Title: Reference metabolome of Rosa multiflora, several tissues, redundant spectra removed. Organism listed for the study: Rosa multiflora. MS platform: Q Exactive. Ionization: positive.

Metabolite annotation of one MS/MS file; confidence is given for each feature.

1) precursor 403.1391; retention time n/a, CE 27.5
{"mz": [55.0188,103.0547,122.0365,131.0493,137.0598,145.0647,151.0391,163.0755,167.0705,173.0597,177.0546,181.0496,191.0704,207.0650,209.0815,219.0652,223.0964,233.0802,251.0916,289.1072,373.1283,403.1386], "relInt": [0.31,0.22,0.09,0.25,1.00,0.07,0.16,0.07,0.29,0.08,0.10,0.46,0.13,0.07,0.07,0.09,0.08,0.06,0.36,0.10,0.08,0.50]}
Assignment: Ion C21H23O8+, likely [M+H]+ of C21H22O8; structure open. (p = 0.92).
Peak formulas, by exact mass: m/z 55.0188 C3H3O+ | m/z 103.0547 C8H7+ | m/z 131.0493 C9H7O+ | m/z 137.0598 C8H9O2+ | m/z 145.0647 C10H9O+ | m/z 151.0391 C8H7O3+ | m/z 163.0755 C10H11O2+ | m/z 167.0705 C9H11O3+ | m/z 173.0597 C11H9O2+ | m/z 177.0546 C10H9O3+ | m/z 181.0496 C9H9O4+ | m/z 191.0704 C11H11O3+ | m/z 207.0650 C11H11O4+ (C10H12O4 lost) | m/z 209.0815 C11H13O4+ (C10H10O4 lost) | m/z 219.0652 C12H11O4+ (C9H12O4 lost) | m/z 223.0964 C12H15O4+ (C9H8O4 lost) | m/z 251.0916 C13H15O5+ (C8H8O3 lost) | m/z 289.1072 C16H17O5+ (C5H6O3 lost) | m/z 373.1283 C20H21O7+ (CH2O lost) | m/z 403.1386 precursor

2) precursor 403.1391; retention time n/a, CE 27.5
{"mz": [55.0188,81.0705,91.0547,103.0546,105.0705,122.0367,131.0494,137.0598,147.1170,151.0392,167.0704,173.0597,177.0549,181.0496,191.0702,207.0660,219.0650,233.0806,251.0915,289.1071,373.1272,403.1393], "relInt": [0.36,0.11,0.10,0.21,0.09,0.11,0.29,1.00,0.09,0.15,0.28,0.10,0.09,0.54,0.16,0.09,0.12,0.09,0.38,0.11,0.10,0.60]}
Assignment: Ion C21H23O8+, likely [M+H]+ of C21H22O8; structure open. (p = 0.91).
Peak formulas, by exact mass: m/z 55.0188 C3H3O+ | m/z 81.0705 C6H9+ | m/z 91.0547 C7H7+ | m/z 103.0546 C8H7+ | m/z 105.0705 C8H9+ | m/z 122.0367 C7H6O2+• | m/z 131.0494 C9H7O+ | m/z 137.0598 C8H9O2+ | m/z 147.1170 C11H15+ | m/z 151.0392 C8H7O3+ | m/z 167.0704 C9H11O3+ | m/z 173.0597 C11H9O2+ | m/z 177.0549 C10H9O3+ | m/z 181.0496 C9H9O4+ | m/z 191.0702 C11H11O3+ | m/z 207.0660 C11H11O4+ (C10H12O4 lost) | m/z 219.0650 C12H11O4+ (C9H12O4 lost) | m/z 233.0806 C13H13O4+ (C8H10O4 lost) | m/z 251.0915 C13H15O5+ (C8H8O3 lost) | m/z 289.1071 C16H17O5+ (C5H6O3 lost) | m/z 403.1393 precursor

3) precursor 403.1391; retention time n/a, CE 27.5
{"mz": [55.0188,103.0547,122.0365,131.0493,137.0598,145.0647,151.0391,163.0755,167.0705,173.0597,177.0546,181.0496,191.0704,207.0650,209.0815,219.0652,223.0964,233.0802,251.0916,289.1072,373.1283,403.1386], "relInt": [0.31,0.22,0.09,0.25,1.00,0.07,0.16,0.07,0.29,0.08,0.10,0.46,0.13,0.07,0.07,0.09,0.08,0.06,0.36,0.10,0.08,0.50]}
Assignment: Ion C21H23O8+, likely [M+H]+ of C21H22O8; structure open. (p = 0.92).
Peak formulas, by exact mass: m/z 55.0188 C3H3O+ | m/z 103.0547 C8H7+ | m/z 131.0493 C9H7O+ | m/z 137.0598 C8H9O2+ | m/z 145.0647 C10H9O+ | m/z 151.0391 C8H7O3+ | m/z 163.0755 C10H11O2+ | m/z 167.0705 C9H11O3+ | m/z 173.0597 C11H9O2+ | m/z 177.0546 C10H9O3+ | m/z 181.0496 C9H9O4+ | m/z 191.0704 C11H11O3+ | m/z 207.0650 C11H11O4+ (C10H12O4 lost) | m/z 209.0815 C11H13O4+ (C10H10O4 lost) | m/z 219.0652 C12H11O4+ (C9H12O4 lost) | m/z 223.0964 C12H15O4+ (C9H8O4 lost) | m/z 251.0916 C13H15O5+ (C8H8O3 lost) | m/z 289.1072 C16H17O5+ (C5H6O3 lost) | m/z 373.1283 C20H21O7+ (CH2O lost) | m/z 403.1386 precursor

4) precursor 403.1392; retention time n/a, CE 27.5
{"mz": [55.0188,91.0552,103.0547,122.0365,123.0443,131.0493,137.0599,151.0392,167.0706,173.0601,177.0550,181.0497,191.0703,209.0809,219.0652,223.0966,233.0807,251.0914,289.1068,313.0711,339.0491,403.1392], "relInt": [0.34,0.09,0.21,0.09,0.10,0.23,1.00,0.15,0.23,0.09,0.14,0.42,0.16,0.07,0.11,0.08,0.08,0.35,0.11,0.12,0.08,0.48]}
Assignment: Ion C21H23O8+, likely [M+H]+ of C21H22O8; structure open. (p = 0.91).
Peak formulas, by exact mass: m/z 55.0188 C3H3O+ | m/z 91.0552 C7H7+ | m/z 103.0547 C8H7+ | m/z 123.0443 C7H7O2+ | m/z 131.0493 C9H7O+ | m/z 137.0599 C8H9O2+ | m/z 151.0392 C8H7O3+ | m/z 167.0706 C9H11O3+ | m/z 173.0601 C11H9O2+ | m/z 177.0550 C10H9O3+ | m/z 181.0497 C9H9O4+ | m/z 191.0703 C11H11O3+ | m/z 209.0809 C11H13O4+ (C10H10O4 lost) | m/z 219.0652 C12H11O4+ (C9H12O4 lost) | m/z 223.0966 C12H15O4+ (C9H8O4 lost) | m/z 233.0807 C13H13O4+ (C8H10O4 lost) | m/z 251.0914 C13H15O5+ (C8H8O3 lost) | m/z 289.1068 C16H17O5+ (C5H6O3 lost) | m/z 313.0711 C17H13O6+ (C4H10O2 lost) | m/z 403.1392 precursor

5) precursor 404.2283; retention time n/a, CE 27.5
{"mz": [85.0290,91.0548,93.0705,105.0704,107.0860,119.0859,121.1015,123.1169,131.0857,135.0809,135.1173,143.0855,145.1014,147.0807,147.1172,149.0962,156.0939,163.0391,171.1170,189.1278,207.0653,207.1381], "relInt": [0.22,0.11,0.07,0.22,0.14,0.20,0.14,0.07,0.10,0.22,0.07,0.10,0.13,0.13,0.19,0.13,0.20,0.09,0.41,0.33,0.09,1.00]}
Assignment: Composition C19H34NO8+; not identified further. Class: Prenol lipids. (p = 1.00).
Peak formulas, by exact mass: m/z 85.0290 C4H5O2+ | m/z 91.0548 C7H7+ | m/z 93.0705 C7H9+ | m/z 105.0704 C8H9+ | m/z 107.0860 C8H11+ | m/z 119.0859 C9H11+ | m/z 121.1015 C9H13+ | m/z 123.1169 C9H15+ | m/z 131.0857 C10H11+ | m/z 135.0809 C9H11O+ | m/z 135.1173 C10H15+ | m/z 143.0855 C11H11+ | m/z 145.1014 C11H13+ | m/z 147.0807 C10H11O+ | m/z 147.1172 C11H15+ | m/z 149.0962 C10H13O+ | m/z 156.0939 C12H12+• | m/z 163.0391 C9H7O3+ | m/z 171.1170 C13H15+ | m/z 189.1278 C13H17O+ | m/z 207.0653 C11H11O4+ (C8H23NO4 lost) | m/z 207.1381 C13H19O2+ (C6H15NO6 lost)

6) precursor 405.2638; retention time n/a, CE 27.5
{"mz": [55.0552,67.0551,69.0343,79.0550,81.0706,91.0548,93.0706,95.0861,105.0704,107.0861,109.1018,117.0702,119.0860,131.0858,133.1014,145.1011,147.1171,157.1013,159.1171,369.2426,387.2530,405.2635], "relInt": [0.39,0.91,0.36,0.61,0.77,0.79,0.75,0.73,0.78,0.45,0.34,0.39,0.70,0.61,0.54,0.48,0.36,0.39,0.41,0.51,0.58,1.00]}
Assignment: Composition C24H37O5+; not identified further. (p = 0.99).
Peak formulas, by exact mass: m/z 55.0552 C4H7+ | m/z 67.0551 C5H7+ | m/z 69.0343 C4H5O+ | m/z 79.0550 C6H7+ | m/z 81.0706 C6H9+ | m/z 91.0548 C7H7+ | m/z 93.0706 C7H9+ | m/z 95.0861 C7H11+ | m/z 105.0704 C8H9+ | m/z 107.0861 C8H11+ | m/z 109.1018 C8H13+ | m/z 117.0702 C9H9+ | m/z 119.0860 C9H11+ | m/z 131.0858 C10H11+ | m/z 133.1014 C10H13+ | m/z 145.1011 C11H13+ | m/z 147.1171 C11H15+ | m/z 157.1013 C12H13+ | m/z 159.1171 C12H15+ | m/z 369.2426 C24H33O3+ (2 H2O lost) | m/z 387.2530 C24H35O4+ (H2O lost) | m/z 405.2635 precursor

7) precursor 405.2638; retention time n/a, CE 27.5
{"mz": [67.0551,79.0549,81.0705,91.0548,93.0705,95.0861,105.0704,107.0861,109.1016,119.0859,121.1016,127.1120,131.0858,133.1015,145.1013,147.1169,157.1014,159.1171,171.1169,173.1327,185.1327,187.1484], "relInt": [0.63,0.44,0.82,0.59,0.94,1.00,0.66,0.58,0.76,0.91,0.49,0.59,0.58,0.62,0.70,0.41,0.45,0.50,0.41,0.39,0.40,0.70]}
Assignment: Composition C24H37O5+; not identified further. (p = 1.00).
Peak formulas, by exact mass: m/z 67.0551 C5H7+ | m/z 79.0549 C6H7+ | m/z 81.0705 C6H9+ | m/z 91.0548 C7H7+ | m/z 93.0705 C7H9+ | m/z 95.0861 C7H11+ | m/z 105.0704 C8H9+ | m/z 107.0861 C8H11+ | m/z 109.1016 C8H13+ | m/z 119.0859 C9H11+ | m/z 121.1016 C9H13+ | m/z 127.1120 C8H15O+ | m/z 131.0858 C10H11+ | m/z 133.1015 C10H13+ | m/z 145.1013 C11H13+ | m/z 147.1169 C11H15+ | m/z 157.1014 C12H13+ | m/z 159.1171 C12H15+ | m/z 171.1169 C13H15+ | m/z 173.1327 C13H17+ | m/z 185.1327 C14H17+ | m/z 187.1484 C14H19+

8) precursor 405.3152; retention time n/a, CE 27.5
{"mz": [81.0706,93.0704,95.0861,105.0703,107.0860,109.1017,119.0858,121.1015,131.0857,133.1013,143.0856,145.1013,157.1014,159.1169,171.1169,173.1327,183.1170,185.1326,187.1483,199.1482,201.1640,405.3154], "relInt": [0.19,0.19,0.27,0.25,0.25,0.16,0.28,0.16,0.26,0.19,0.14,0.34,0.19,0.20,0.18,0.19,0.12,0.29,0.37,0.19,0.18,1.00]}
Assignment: Composition C29H41O+; not identified further. (p = 0.93).
Peak formulas, by exact mass: m/z 81.0706 C6H9+ | m/z 93.0704 C7H9+ | m/z 95.0861 C7H11+ | m/z 105.0703 C8H9+ | m/z 107.0860 C8H11+ | m/z 109.1017 C8H13+ | m/z 119.0858 C9H11+ | m/z 121.1015 C9H13+ | m/z 131.0857 C10H11+ | m/z 133.1013 C10H13+ | m/z 143.0856 C11H11+ | m/z 145.1013 C11H13+ | m/z 157.1014 C12H13+ | m/z 159.1169 C12H15+ | m/z 171.1169 C13H15+ | m/z 173.1327 C13H17+ | m/z 183.1170 C14H15+ | m/z 185.1326 C14H17+ | m/z 187.1483 C14H19+ | m/z 199.1482 C15H19+ | m/z 201.1640 C15H21+ | m/z 405.3154 precursor

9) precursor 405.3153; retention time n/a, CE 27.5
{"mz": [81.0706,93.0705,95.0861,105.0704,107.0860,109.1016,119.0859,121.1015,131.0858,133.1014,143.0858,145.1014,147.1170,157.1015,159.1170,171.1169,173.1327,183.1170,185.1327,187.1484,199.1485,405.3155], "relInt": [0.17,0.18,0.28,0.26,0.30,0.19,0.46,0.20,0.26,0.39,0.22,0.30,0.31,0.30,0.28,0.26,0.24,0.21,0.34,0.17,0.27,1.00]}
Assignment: Composition C29H41O+; not identified further. (p = 0.93).
Peak formulas, by exact mass: m/z 81.0706 C6H9+ | m/z 93.0705 C7H9+ | m/z 95.0861 C7H11+ | m/z 105.0704 C8H9+ | m/z 107.0860 C8H11+ | m/z 109.1016 C8H13+ | m/z 119.0859 C9H11+ | m/z 121.1015 C9H13+ | m/z 131.0858 C10H11+ | m/z 133.1014 C10H13+ | m/z 143.0858 C11H11+ | m/z 145.1014 C11H13+ | m/z 147.1170 C11H15+ | m/z 157.1015 C12H13+ | m/z 159.1170 C12H15+ | m/z 171.1169 C13H15+ | m/z 173.1327 C13H17+ | m/z 183.1170 C14H15+ | m/z 185.1327 C14H17+ | m/z 187.1484 C14H19+ | m/z 199.1485 C15H19+ | m/z 405.3155 precursor

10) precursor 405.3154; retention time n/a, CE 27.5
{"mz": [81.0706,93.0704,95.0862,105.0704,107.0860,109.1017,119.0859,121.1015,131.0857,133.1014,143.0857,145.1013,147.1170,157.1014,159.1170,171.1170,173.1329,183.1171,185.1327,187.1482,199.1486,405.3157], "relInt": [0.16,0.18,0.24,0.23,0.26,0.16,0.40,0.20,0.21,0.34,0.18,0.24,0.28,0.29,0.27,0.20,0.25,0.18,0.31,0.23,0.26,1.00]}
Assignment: Ion formula probably C29H41O+. (p = 0.74).
Peak formulas, by exact mass: m/z 81.0706 C6H9+ | m/z 93.0704 C7H9+ | m/z 95.0862 C7H11+ | m/z 105.0704 C8H9+ | m/z 107.0860 C8H11+ | m/z 109.1017 C8H13+ | m/z 119.0859 C9H11+ | m/z 121.1015 C9H13+ | m/z 131.0857 C10H11+ | m/z 133.1014 C10H13+ | m/z 143.0857 C11H11+ | m/z 145.1013 C11H13+ | m/z 147.1170 C11H15+ | m/z 157.1014 C12H13+ | m/z 159.1170 C12H15+ | m/z 171.1170 C13H15+ | m/z 173.1329 C13H17+ | m/z 183.1171 C14H15+ | m/z 185.1327 C14H17+ | m/z 187.1482 C14H19+ | m/z 199.1486 C15H19+ | m/z 405.3157 precursor

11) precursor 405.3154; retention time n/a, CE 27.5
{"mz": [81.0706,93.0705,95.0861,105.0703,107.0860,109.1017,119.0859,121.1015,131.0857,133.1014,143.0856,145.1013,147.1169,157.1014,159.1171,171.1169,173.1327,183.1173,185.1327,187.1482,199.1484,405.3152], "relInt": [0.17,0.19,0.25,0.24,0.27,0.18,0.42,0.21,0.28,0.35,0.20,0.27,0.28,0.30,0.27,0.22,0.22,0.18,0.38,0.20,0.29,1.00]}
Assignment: Ion formula probably C29H41O+. (p = 0.74).
Peak formulas, by exact mass: m/z 81.0706 C6H9+ | m/z 93.0705 C7H9+ | m/z 95.0861 C7H11+ | m/z 105.0703 C8H9+ | m/z 107.0860 C8H11+ | m/z 109.1017 C8H13+ | m/z 119.0859 C9H11+ | m/z 121.1015 C9H13+ | m/z 131.0857 C10H11+ | m/z 133.1014 C10H13+ | m/z 143.0856 C11H11+ | m/z 145.1013 C11H13+ | m/z 147.1169 C11H15+ | m/z 157.1014 C12H13+ | m/z 159.1171 C12H15+ | m/z 171.1169 C13H15+ | m/z 173.1327 C13H17+ | m/z 183.1173 C14H15+ | m/z 185.1327 C14H17+ | m/z 187.1482 C14H19+ | m/z 199.1484 C15H19+ | m/z 405.3152 precursor

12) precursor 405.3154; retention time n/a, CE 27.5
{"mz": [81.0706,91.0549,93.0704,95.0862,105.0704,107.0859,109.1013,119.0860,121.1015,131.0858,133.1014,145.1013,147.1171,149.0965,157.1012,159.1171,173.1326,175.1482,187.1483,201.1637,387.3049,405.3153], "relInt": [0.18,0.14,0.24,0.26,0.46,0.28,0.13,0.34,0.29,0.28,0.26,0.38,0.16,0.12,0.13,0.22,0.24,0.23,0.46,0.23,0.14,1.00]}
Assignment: Composition C29H41O+; not identified further. (p = 0.93).
Peak formulas, by exact mass: m/z 81.0706 C6H9+ | m/z 91.0549 C7H7+ | m/z 93.0704 C7H9+ | m/z 95.0862 C7H11+ | m/z 105.0704 C8H9+ | m/z 107.0859 C8H11+ | m/z 109.1013 C8H13+ | m/z 119.0860 C9H11+ | m/z 121.1015 C9H13+ | m/z 131.0858 C10H11+ | m/z 133.1014 C10H13+ | m/z 145.1013 C11H13+ | m/z 147.1171 C11H15+ | m/z 149.0965 C10H13O+ | m/z 157.1012 C12H13+ | m/z 159.1171 C12H15+ | m/z 173.1326 C13H17+ | m/z 175.1482 C13H19+ | m/z 187.1483 C14H19+ | m/z 201.1637 C15H21+ | m/z 387.3049 C29H39+ (H2O lost) | m/z 405.3153 precursor
